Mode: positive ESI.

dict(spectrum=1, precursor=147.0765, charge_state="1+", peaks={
    56.0503: (4, "C3H6N+ (C2H5NO3 lost)"),
    60.0451: 19,
    84.0450: (96, "C4H6NO+ (CH5NO2 lost)"),
    85.0289: 2,
    88.0397: 5,
    96.0157: 3,
    99.0559: 3,
    101.0712: (10, "C4H9N2O+ (CH2O2 lost)"),
    102.0551: (3, "C4H8NO2+ (CH3NO lost)"),
    106.0503: 15,
    110.0130: 3,
    115.0209: 3,
    118.9430: 3,
    123.9646: 3,
    124.0150: 5,
    129.0661: 3,
    130.0501: (100, "C5H8NO3+ (NH3 lost)"),
    147.0765: (46, "C5H11N2O3+ precursor")
})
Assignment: C5H10N2O3, seen as [M+H]+. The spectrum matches Glutamine, NC(=O)CCC(N)C(=O)O (MSI level 2). Elutes at 199 s.

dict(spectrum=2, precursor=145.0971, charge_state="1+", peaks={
    59.0610: (8, "C2H7N2+ (C4H6O2 lost)"),
    69.0342: (9, "C4H5O+ (C2H8N2O lost)"),
    71.0500: (3, "C4H7O+ (C2H6N2O lost)"),
    71.0610: (13, "C3H7N2+ (C3H6O2 lost)"),
    85.0289: (12, "C4H5O2+ (C2H8N2 lost)"),
    86.0607: (65, "C4H8NO+ (C2H5NO lost)"),
    86.0969: (3, "C5H12N+ (CHNO2 lost)"),
    87.0447: (32, "C4H7O2+ (C2H6N2 lost)"),
    93.0371: 4,
    99.0445: (5, "C5H7O2+ (CH6N2 lost)"),
    104.0710: (10, "C4H10NO2+ (C2H3N lost)"),
    121.9663: 5,
    122.0195: 24,
    127.0391: 4,
    127.0870: (16, "C6H11N2O+ (H2O lost)"),
    131.0020: 4,
    133.0436: 4,
    145.0973: (100, "C6H13N2O2+ precursor")
})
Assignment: Ion C6H13N2O2+, likely [M+H]+ of C6H12N2O2; structure open. Elutes at 199 s.
Candidates for C6H12N2O2 [M+H]+, with the chance of each: CC(N)=NCCCC(=O)O (in silico) (0.12); none of these (0.88)

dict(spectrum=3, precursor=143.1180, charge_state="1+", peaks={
    55.0047: 1,
    57.0706: (2, "C4H9+ (C3H6N2O lost)"),
    59.0611: (9, "C2H7N2+ (C5H8O lost)"),
    67.0549: (8, "C5H7+ (C2H8N2O lost)"),
    70.0658: (19, "C4H8N+ (C3H7NO lost)"),
    84.0814: (49, "C5H10N+ (C2H5NO lost)"),
    85.0654: (18, "C5H9O+ (C2H6N2 lost)"),
    100.1237: 1,
    114.9678: 2,
    116.0712: 7,
    125.0353: 2,
    125.1076: (5, "C7H13N2+ (H2O lost)"),
    137.8248: 1,
    143.1180: (100, "C7H15N2O+ precursor")
})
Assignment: The ion is C7H15N2O+. Elutes at 201 s.

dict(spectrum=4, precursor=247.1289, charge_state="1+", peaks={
    55.0550: (5, "C4H7+"),
    72.0815: (100, "C4H10N+"),
    84.0449: (4, "C4H6NO+"),
    86.0970: 10,
    102.0554: (3, "C4H8NO2+"),
    104.1073: 3,
    118.0866: 4,
    125.0000: 3,
    130.0501: (6, "C5H8NO3+"),
    148.0605: (46, "C5H10NO4+ (C5H9NO lost)"),
    149.0128: 2,
    164.9840: 3,
    184.0735: 29,
    188.1022: 2,
    189.1073: 3,
    206.9951: 2,
    228.9689: 3,
    247.1291: (24, "C10H19N2O5+ precursor")
})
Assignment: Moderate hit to Val-Glu, C(=O)(O)C(CCC(=O)O)NC(=O)C(N)C(C)C; C10H18N2O5 as [M+H]+. The formula is firmer than the structure. Elutes at 202 s.

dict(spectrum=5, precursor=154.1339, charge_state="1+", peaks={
    55.0549: (5, "C4H7+ (C4H9N3 lost)"),
    55.9351: 3,
    59.0611: (17, "C2H7N2+ (C6H9N lost)"),
    72.0815: (100, "C4H10N+ (C4H6N2 lost)"),
    96.0813: (64, "C6H10N+ (C2H6N2 lost)"),
    107.9509: 2,
    113.1077: (78, "C6H13N2+ (C2H3N lost)"),
    135.9455: 13,
    137.1074: (5, "C8H13N2+ (NH3 lost)"),
    154.1340: (47, "C8H16N3+ precursor")
})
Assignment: The ion is C8H16N3+. Elutes at 204 s.

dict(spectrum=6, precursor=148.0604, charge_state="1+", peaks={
    56.0503: 3,
    60.0451: (14, "C2H6NO+ (C3H4O3 lost)"),
    60.8966: 3,
    81.0810: 3,
    84.0450: (100, "C4H6NO+ (CH2O2 + H2O lost)"),
    85.0289: 3,
    88.0399: (32, "C3H6NO2+ (C2H4O2 lost)"),
    94.0269: 3,
    100.0267: 5,
    102.0555: (39, "C4H8NO2+ (CH2O2 lost)"),
    103.0319: 4,
    106.0502: (25, "C3H8NO3+ (C2H2O lost)"),
    130.0501: (40, "C5H8NO3+ (H2O lost)"),
    131.0340: (4, "C5H7O4+ (NH3 lost)"),
    133.0350: 8,
    148.0606: (10, "C5H10NO4+ precursor")
})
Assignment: The ion is C5H10NO4+. Possibly formed in the source. May be an in-source fragment of scan 4. Elutes at 204 s.

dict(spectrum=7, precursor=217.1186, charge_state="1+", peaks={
    60.0564: 5,
    70.0658: (29, "C4H8N+"),
    71.0499: 4,
    74.0607: (15, "C3H8NO+"),
    112.0762: (8, "C6H10NO+"),
    112.0873: 12,
    113.0713: (14, "C5H9N2O+"),
    114.0917: (7, "C6H12NO+"),
    115.0870: (25, "C5H11N2O+"),
    116.0710: (62, "C5H10NO2+"),
    139.0866: 4,
    157.0974: (35, "C7H13N2O2+ (C2H4O2 lost)"),
    158.0814: (100, "C7H12NO3+ (C2H5NO lost)"),
    158.0922: 17,
    175.1081: (4, "C7H15N2O3+ (C2H2O lost)"),
    175.1191: 31,
    199.1190: 5,
    200.1031: 53
})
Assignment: Ion C9H17N2O4+, likely [M+H]+ of C9H16N2O4; structure open. Elutes at 204 s.
Candidates for C9H16N2O4 [M+H]+, with the chance of each: 2,5-Bis(acetylamino)pentanoic acid, CC(=O)NCCCC(NC(C)=O)C(=O)O (0.12); 5-amino-2-(diacetylamino)pentanoic acid, CC(=O)N(C(C)=O)C(CCCN)C(=O)O (0.04); none of these (0.84)

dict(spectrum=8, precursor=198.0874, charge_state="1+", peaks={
    85.0292: (10, "C4H5O2+"),
    95.0607: (3, "C5H7N2+"),
    97.0289: (4, "C5H5O2+"),
    110.0240: (3, "C5H4NO2+ (C3H8N2O lost)"),
    110.0717: (100, "C5H8N3+ histidine immonium"),
    127.0391: (8, "C6H7O3+ (C2H5N3 lost)"),
    134.0602: 27,
    145.0497: 9,
    146.9740: 3,
    152.0713: 19,
    152.0820: (67, "C7H10N3O+ (CH2O2 lost)"),
    156.0770: (67, "C6H10N3O2+ (C2H2O lost)"),
    163.0602: 4,
    174.9850: 19,
    180.0655: 21,
    180.0766: (16, "C8H10N3O2+ (H2O lost)"),
    184.0733: 8,
    198.0871: (47, "C8H12N3O3+ precursor")
})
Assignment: [M+H]+ of N-Acetylhistidine (C8H11N3O3); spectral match. CC(=O)NC(Cc1c[nH]cn1)C(=O)O. Elutes at 205 s.

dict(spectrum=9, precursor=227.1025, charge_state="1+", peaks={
    69.0705: 2,
    70.0658: (25, "C4H8N+"),
    81.0705: 2,
    84.0450: (44, "C4H6NO+"),
    95.0860: 2,
    110.0718: 2,
    113.9640: 10,
    116.0709: (100, "C5H10NO2+"),
    131.9743: 2,
    136.0758: 3,
    181.0973: (18, "C9H13N2O2+ (CH2O2 lost)"),
    203.9383: 4,
    208.9435: 5,
    209.0921: (11, "C10H13N2O3+ (H2O lost)"),
    227.1027: (48, "C10H15N2O4+ precursor")
})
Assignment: Level 3: C10H14N2O4 | [M+H]+ | PyroGlu-Pro or isomer | O=C1CCC(C(=O)N2CCCC2C(=O)O)N1. Elutes at 205 s.

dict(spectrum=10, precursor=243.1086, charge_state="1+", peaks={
    59.0611: (33, "C2H7N2+"),
    72.0814: 2,
    86.0970: 4,
    104.1074: 3,
    123.0794: 7,
    124.0874: 2,
    126.0664: 4,
    150.0665: 2,
    153.0294: (6, "C6H5N2O3+ (C3H10N2O lost)"),
    165.0772: 2,
    167.0928: (9, "C7H11N4O+ (C2H4O3 lost)"),
    168.0769: (16, "C7H10N3O2+ (C2H5NO2 lost)"),
    184.0735: 5,
    185.0558: (9, "C7H9N2O4+ (C2H6N2 lost)"),
    211.0826: (100, "C8H11N4O3+ (CH4O lost)"),
    226.0821: 3,
    241.0051: 3,
    243.1091: (16, "C9H15N4O4+ precursor")
})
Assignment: The ion is C9H15N4O4+. Elutes at 205 s.

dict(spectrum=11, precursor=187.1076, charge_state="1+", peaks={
    55.9351: 6,
    70.0658: (11, "C4H8N+"),
    86.0970: 4,
    105.9351: 6,
    116.0709: (100, "C5H10NO2+ (C3H5NO lost)"),
    116.9521: 10,
    117.9597: 5,
    118.9677: 9,
    119.9755: 19,
    128.0708: (7, "C6H10NO2+ (C2H5NO lost)"),
    128.9510: 6,
    134.9626: 5,
    150.0498: 4,
    163.9403: 14,
    163.9650: 6,
    181.9507: 7,
    184.0740: 3,
    187.1078: (24, "C8H15N2O3+ precursor")
})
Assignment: Ion C8H15N2O3+, likely [M+H]+ of C8H14N2O3; structure open. Elutes at 208 s.
Candidates for C8H14N2O3 [M+H]+, with the chance of each: Alanyl-proline, CC(N)C(=O)N1CCCC1C(=O)O (0.14); 1-(3-amino-3-oxopropyl)pyrrolidine-2-carboxylic acid, NC(=O)CCN1CCCC1C(=O)O (0.12); 1-(acetamidomethyl)pyrrolidine-2-carboxylic acid, CC(=O)NCN1CCCC1C(=O)O (0.03); none of these (0.71)

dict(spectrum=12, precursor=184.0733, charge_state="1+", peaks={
    60.0815: (5, "C3H10N+"),
    86.0970: (23, "C5H12N+ (H3PO4 lost)"),
    98.9847: 1,
    103.0395: 2,
    104.1075: 1,
    125.0001: (17, "C2H6O4P+ (C3H9N lost)"),
    138.0550: 1,
    184.0734: (100, "C5H15NO4P+ precursor")
})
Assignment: The ion is C5H15NO4P+. Elutes at 208 s.

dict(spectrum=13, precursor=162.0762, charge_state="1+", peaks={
    56.0502: (40, "C3H6N+"),
    74.0607: (18, "C3H8NO+ (C3H4O3 lost)"),
    84.0450: (6, "C4H6NO+ (C2H6O3 lost)"),
    84.9603: 61,
    98.0605: (6, "C5H8NO+ (CH2O2 + H2O lost)"),
    100.0763: 3,
    102.0554: (100, "C4H8NO2+ (C2H4O2 lost)"),
    102.9707: 6,
    114.9567: 6,
    115.9647: 3,
    116.0710: (5, "C5H10NO2+ (CH2O2 lost)"),
    116.9722: 7,
    117.9801: 11,
    120.0658: (28, "C4H10NO3+ (C2H2O lost)"),
    125.9865: 6,
    143.9967: 5,
    144.0656: (11, "C6H10NO3+ (H2O lost)"),
    162.0763: (5, "C6H12NO4+ precursor")
})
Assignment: Ion C6H12NO4+, likely [M+H]+ of C6H11NO4; structure open. Elutes at 209 s.
Candidates for C6H11NO4 [M+H]+, with the chance of each: N-acetyl-threonine, CC(=O)NC(C(=O)O)C(C)O (0.15); O-acetyl-threonine, CC(=O)OC(C)C(N)C(=O)O (0.05); none of these (0.80)

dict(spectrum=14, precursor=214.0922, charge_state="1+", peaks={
    55.9350: 5,
    57.0341: (7, "C3H5O+"),
    69.0342: (6, "C4H5O+"),
    70.0658: 16,
    71.0692: 7,
    73.0291: (27, "C3H5O2+"),
    85.0290: (8, "C4H5O2+"),
    97.0288: (6, "C5H5O2+"),
    115.0393: (58, "C5H7O3+ (CH9NO4 lost)"),
    128.9511: 23,
    133.0497: (100, "C5H9O4+ (CH7NO3 lost)"),
    139.0867: 14,
    141.0006: 16,
    146.9614: 10,
    158.0272: 10,
    179.0551: (50, "C6H11O6+ (H2O + NH3 lost)"),
    183.9122: 9,
    190.9961: 7
})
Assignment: Ion C6H16NO7+, likely [M+NH4]+ of C6H12O7; structure open. Elutes at 209 s.
Candidates for C6H12O7 [M+NH4]+, with the chance of each: Gluconic acid, O=C(O)C(O)C(O)C(O)C(O)CO (0.21); none of these (0.79)

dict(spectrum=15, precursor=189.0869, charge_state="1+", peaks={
    84.0450: (28, "C4H6NO+"),
    85.0291: (3, "C4H5O2+"),
    102.0554: (20, "C4H8NO2+ (C3H5NO2 lost)"),
    120.0328: 2,
    126.0554: (2, "C6H8NO2+ (CH5NO2 lost)"),
    130.0172: 3,
    130.0501: (28, "C5H8NO3+ (C2H5NO lost)"),
    131.0341: (3, "C5H7O4+ (C2H6N2 lost)"),
    143.0815: (7, "C6H11N2O2+ (CH2O2 lost)"),
    144.0656: (8, "C6H10NO3+ (CH3NO lost)"),
    148.0275: 15,
    148.0605: (7, "C5H10NO4+ (C2H3N lost)"),
    153.0661: (2, "C7H9N2O2+ (2 H2O lost)"),
    161.0592: 2,
    166.0378: 2,
    171.0764: (7, "C7H11N2O3+ (H2O lost)"),
    172.0606: (2, "C7H10NO4+ (NH3 lost)"),
    189.0871: (100, "C7H13N2O4+ precursor")
})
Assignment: Ion C7H13N2O4+, likely [M+H]+ of C7H12N2O4; structure open. Likely class: Carboxylic acids and derivatives. Elutes at 215 s.
Candidates for C7H12N2O4 [M+H]+, with the chance of each: 2-(1-aminoethylideneamino)pentanedioic acid, CC(N)=NC(CCC(=O)O)C(=O)O (0.44); 2-(ethyldiazenyl)pentanedioic acid, CCN=NC(CCC(=O)O)C(=O)O (0.06); 2-(methyliminomethylamino)pentanedioic acid, CN=CNC(CCC(=O)O)C(=O)O (0.05); none of these (0.45)

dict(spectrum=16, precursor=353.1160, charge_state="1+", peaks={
    61.0404: 100,
    74.0244: (7, "C2H4NO2+"),
    91.0508: 2,
    117.0299: (18, "C3H5N2O3+"),
    134.0563: (56, "C3H8N3O3+"),
    177.0620: (66, "C4H9N4O4+"),
    202.0293: 3,
    217.2513: 3
})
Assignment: The ion is C8H17N8O8+. Elutes at 216 s.

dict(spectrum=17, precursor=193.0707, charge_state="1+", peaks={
    69.0342: (61, "C4H5O+"),
    73.0291: (47, "C3H5O2+"),
    75.0447: (15, "C3H7O2+"),
    85.0289: (39, "C4H5O2+"),
    87.0446: (100, "C4H7O2+"),
    97.0289: (64, "C5H5O2+ (C2H8O4 lost)"),
    101.0238: (43, "C4H5O3+ (C3H8O3 lost)"),
    101.0601: (16, "C5H9O2+ (C2H4O4 lost)"),
    111.0083: (13, "C5H3O3+ (C2H10O3 lost)"),
    111.0444: (32, "C6H7O2+ (CH6O4 lost)"),
    129.0548: (52, "C6H9O3+ (CH2O2 + H2O lost)"),
    132.9909: 27,
    133.9749: 44,
    147.0654: (11, "C6H11O4+ (CH2O2 lost)"),
    151.0013: 13,
    156.9908: 14,
    175.0013: 75,
    179.0607: 11
})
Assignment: Ion C7H13O6+, likely [M+H]+ of C7H12O6; structure open. Elutes at 220 s.
Candidates for C7H12O6 [M+H]+, with the chance of each: 3,4-dihydroxy-6-(hydroxymethyl)-5-methoxyoxan-2-one, COC1C(CO)OC(=O)C(O)C1O (0.05); COCC(O)C1OC(=O)C(O)C1O (in silico) (0.05); none of these (0.90)

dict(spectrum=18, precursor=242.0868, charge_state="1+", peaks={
    60.0452: 4,
    73.0290: (4, "C3H5O2+"),
    87.0446: (4, "C4H7O2+"),
    96.9886: 3,
    99.0446: (13, "C5H7O2+"),
    102.0183: 3,
    111.0082: (9, "C5H3O3+"),
    115.0393: (25, "C5H7O3+"),
    120.0320: 4,
    125.0237: (21, "C6H5O3+"),
    143.0341: (100, "C6H7O4+ (CH9NO4 lost)"),
    159.9693: 6,
    161.0447: (21, "C6H9O5+ (CH7NO3 lost)"),
    177.9801: 4,
    179.0553: (6, "C6H11O6+ (CH5NO2 lost)"),
    182.9024: 16,
    207.0502: (16, "C7H11O7+ (H2O + NH3 lost)"),
    210.8511: 3
})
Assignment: Ion C7H16NO8+, likely [M+NH4]+ of C7H12O8; structure open. Elutes at 221 s.
Candidates for C7H12O8 [M+NH4]+, with the chance of each: 2,3,5-trihydroxy-4-methoxyhexanedioic acid, COC(C(O)C(=O)O)C(O)C(O)C(=O)O (0.05); O=COCC(O)C(O)C(O)C(O)C(=O)O (in silico) (0.05); 2,3,4-trihydroxy-5-methoxyhexanedioic acid, COC(C(=O)O)C(O)C(O)C(O)C(=O)O (in silico) (0.03); none of these (0.87)

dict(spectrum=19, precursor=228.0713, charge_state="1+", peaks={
    73.0291: (34, "C3H5O2+"),
    87.0447: (24, "C4H7O2+"),
    97.0288: (17, "C5H5O2+"),
    101.0238: (100, "C4H5O3+"),
    110.0717: 50,
    111.0079: (15, "C5H3O3+"),
    116.0709: 18,
    117.0743: 11,
    119.0343: (24, "C4H7O4+"),
    129.0186: (75, "C5H5O4+ (CH9NO4 lost)"),
    129.0550: 33,
    146.0302: 9,
    147.0290: (55, "C5H7O5+ (CH7NO3 lost)"),
    147.0650: 21,
    156.0771: 35,
    165.0396: (33, "C5H9O6+ (CH5NO2 lost)"),
    193.0346: (39, "C6H9O7+ (H2O + NH3 lost)"),
    193.0706: 12
})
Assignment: Ion C6H14NO8+, likely [M+NH4]+ of C6H10O8; structure open. Elutes at 224 s.
Candidates for C6H10O8 [M+NH4]+, with the chance of each: 5-formyloxy-2,3,4,5-tetrahydroxypentanoic acid, O=COC(O)C(O)C(O)C(O)C(=O)O (0.14); Mucic acid, O=C(O)C(O)C(O)C(O)C(O)C(=O)O (0.05); none of these (0.81)

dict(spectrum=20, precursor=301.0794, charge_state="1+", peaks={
    60.0452: 3,
    83.0610: (13, "C4H7N2+"),
    84.0449: (6, "C4H6NO+"),
    85.0768: 3,
    88.0399: (11, "C3H6NO2+"),
    98.9847: (7, "H4O4P+"),
    100.0399: 3,
    101.0715: 2,
    106.0504: 3,
    111.0560: 2,
    112.0398: (27, "C5H6NO2+"),
    129.0662: (100, "C5H9N2O2+"),
    130.0503: 4,
    147.0766: (43, "C5H11N2O3+"),
    173.0207: 7,
    301.0793: (22, "C8H18N2O8P+ precursor")
})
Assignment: The ion is C8H18N2O8P+. Another ion of the same compound would help confirm this. Elutes at 225 s.

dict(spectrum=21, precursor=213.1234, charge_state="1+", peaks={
    70.0658: (100, "C4H8N+"),
    83.0863: 2,
    95.0861: 4,
    116.0710: (27, "C5H10NO2+ (C5H7NO lost)"),
    135.1175: 2,
    169.9294: 3,
    213.1235: (70, "C10H17N2O3+ precursor")
})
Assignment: Ion C10H17N2O3+, likely [M+H]+ of C10H16N2O3; structure open. Likely class: Carboxylic acids and derivatives. Elutes at 227 s.
Candidates for C10H16N2O3 [M+H]+, with the chance of each: Pro-Pro, O=C(O)C1CCCN1C(=O)C1CCCN1 (0.55); none of these (0.45)

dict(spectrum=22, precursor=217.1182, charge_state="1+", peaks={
    56.0502: (4, "C3H6N+"),
    70.0658: (12, "C4H8N+"),
    74.0607: (31, "C3H8NO+"),
    113.9843: 12,
    116.0709: (100, "C5H10NO2+"),
    129.9790: 12,
    147.9899: 4,
    157.9739: 15,
    158.0812: 4,
    167.0555: 3,
    170.9141: 3,
    171.0054: 8,
    175.9846: 8,
    188.9246: 3,
    189.0161: 13,
    199.1076: (8, "C9H15N2O3+ (H2O lost)"),
    200.1023: 3,
    217.1182: (40, "C9H17N2O4+ precursor")
})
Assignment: Ion C9H17N2O4+, likely [M+H]+ of C9H16N2O4; structure open. Elutes at 228 s.

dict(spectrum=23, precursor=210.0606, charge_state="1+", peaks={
    60.0450: 5,
    70.0658: 100,
    83.0134: (11, "C4H3O2+"),
    101.0237: (72, "C4H5O3+"),
    122.9959: 6,
    129.0185: (85, "C5H5O4+ (CH7NO3 lost)"),
    147.0290: (22, "C5H7O5+ (CH5NO2 lost)"),
    148.9769: 10,
    157.0134: (79, "C6H5O5+ (2 H2O + NH3 lost)"),
    162.1358: 5,
    175.0238: (84, "C6H7O6+ (H2O + NH3 lost)"),
    186.9651: 8,
    190.0036: 22,
    192.0533: 53,
    193.0339: (14, "C6H9O7+ (NH3 lost)"),
    204.8172: 6,
    208.0141: 74,
    210.0634: (8, "C6H12NO7+ precursor")
})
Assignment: The ion is C6H12NO7+. Elutes at 228 s.

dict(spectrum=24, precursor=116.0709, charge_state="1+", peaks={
    51.8979: 4,
    56.9655: 9,
    59.9629: 4,
    60.0450: (7, "C2H6NO+ (C3H4O lost)"),
    70.0658: (42, "C4H8N+ (CH2O2 lost)"),
    72.0450: (19, "C3H6NO+ (C2H4O lost)"),
    78.0401: 4,
    88.0762: (10, "C4H10NO+ (CO lost)"),
    89.0779: 4,
    93.0547: 5,
    116.0709: (100, "C5H10NO2+ precursor")
})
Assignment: The ion is C5H10NO2+. Possibly formed in the source. Elutes at 228 s.

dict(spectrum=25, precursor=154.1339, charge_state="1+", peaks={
    59.0611: (12, "C2H7N2+ (C6H9N lost)"),
    63.9100: 6,
    68.9431: 6,
    72.0814: (100, "C4H10N+ (C4H6N2 lost)"),
    90.1125: 5,
    96.0813: (86, "C6H10N+ (C2H6N2 lost)"),
    105.0026: 16,
    107.9510: 5,
    113.1077: (75, "C6H13N2+ (C2H3N lost)"),
    120.9413: 6,
    125.9613: 10,
    130.9821: 16,
    135.9455: 40,
    135.9704: 6,
    136.0241: 6,
    137.1074: (10, "C8H13N2+ (NH3 lost)"),
    140.0301: 14,
    154.1341: (53, "C8H16N3+ precursor")
})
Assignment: The ion is C8H16N3+. Elutes at 232 s.

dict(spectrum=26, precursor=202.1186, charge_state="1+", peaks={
    58.0294: (4, "C2H4NO+"),
    60.0451: (13, "C2H6NO+"),
    72.0815: (6, "C4H10N+"),
    100.0762: (100, "C5H10NO+"),
    115.9797: 9,
    130.0081: 4,
    131.9742: 14,
    132.9751: 4,
    141.1025: (7, "C7H13N2O+ (CH3NO2 lost)"),
    158.1291: (23, "C7H16N3O+ (CO2 lost)"),
    159.9692: 4,
    161.0027: 5,
    175.1191: 7,
    178.9568: 4,
    178.9700: 19,
    178.9825: 4,
    179.0129: 4,
    183.9756: 5
})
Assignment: The ion is C8H16N3O3+. Elutes at 232 s.

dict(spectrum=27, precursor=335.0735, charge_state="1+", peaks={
    81.0341: (9, "C5H5O+"),
    85.0291: 3,
    98.9847: (100, "H4O4P+"),
    99.0445: 3,
    109.0288: (22, "C6H5O2+"),
    127.0392: (5, "C6H7O3+"),
    145.0500: 3,
    155.0105: 2,
    163.0603: (9, "C6H11O5+"),
    173.0211: (44, "C3H10O6P+"),
    261.0370: (43, "C6H14O9P+ (C3H6O2 lost)"),
    335.0737: (26, "C9H20O11P+ precursor")
})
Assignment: Ion C9H20O11P+, likely [M+H]+ of C9H19O11P; structure open. Elutes at 233 s.
Candidates for C9H19O11P [M+H]+, with the chance of each: Glycerylphosphoinositol, O=P(O)(OCC(O)CO)OC1C(O)C(O)C(O)C(O)C1O (0.39); O=P(O)(OCC(O)CO)OC1OC(CO)C(O)C(O)C1O (0.04); O=P(O)(OC(CO)CO)OC1C(O)C(O)C(O)C(O)C1O (in silico) (0.03); none of these (0.54)

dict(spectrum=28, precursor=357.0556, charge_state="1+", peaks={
    73.0474: 3,
    82.9080: 4,
    91.0579: 4,
    108.0197: 3,
    114.8787: 3,
    115.0369: (4, "C3H8NaO3+"),
    143.1131: 3,
    176.9927: (46, "C3H7NaO5P+"),
    195.0031: (19, "C3H9NaO6P+"),
    195.0119: (3, "C3H8NaO8+"),
    195.1130: 5,
    198.2177: 4,
    203.0526: (22, "C6H12NaO6+"),
    203.8713: 3,
    265.0085: (21, "C6H11NaO8P+ (C3H8O3 lost)"),
    283.0196: (8, "C6H13NaO9P+ (C3H6O2 lost)"),
    301.0172: 13,
    357.0561: (100, "C9H19NaO11P+ precursor")
})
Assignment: Ion C9H19NaO11P+, likely [M+Na]+ of C9H19O11P; structure open. Elutes at 233 s.
Candidates for C9H19O11P [M+Na]+, with the chance of each: Glycerylphosphoinositol, O=P(O)(OCC(O)CO)OC1C(O)C(O)C(O)C(O)C1O (0.37); O=P(O)(OC(CO)CO)OC1C(O)C(O)C(O)C(O)C1O (in silico) (0.05); O=P(O)(OCC(O)CO)OC1OC(CO)C(O)C(O)C1O (0.04); none of these (0.54)

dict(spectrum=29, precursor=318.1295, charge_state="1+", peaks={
    51.9308: 4,
    84.0450: (26, "C4H6NO+"),
    130.0498: (22, "C5H8NO3+"),
    148.0605: (7, "C5H10NO4+"),
    153.0659: (6, "C7H9N2O2+"),
    168.0654: (30, "C8H10NO3+"),
    171.0764: (73, "C7H11N2O3+"),
    189.0867: (12, "C7H13N2O4+"),
    196.0605: (20, "C9H10NO4+"),
    208.9225: 5,
    214.0712: (65, "C9H12NO5+"),
    214.9436: 6,
    318.1298: (100, "C12H20N3O7+ precursor")
})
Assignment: Ion C12H20N3O7+, likely [M+H]+ of C12H19N3O7; structure open. Elutes at 236 s.

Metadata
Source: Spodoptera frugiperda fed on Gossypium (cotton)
Mass spectrometer: Q Exactive
Preparation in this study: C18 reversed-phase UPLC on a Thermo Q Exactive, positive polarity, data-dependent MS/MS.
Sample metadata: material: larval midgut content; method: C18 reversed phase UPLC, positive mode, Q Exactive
Data set: Massive Cotton pos gutcontent faeces
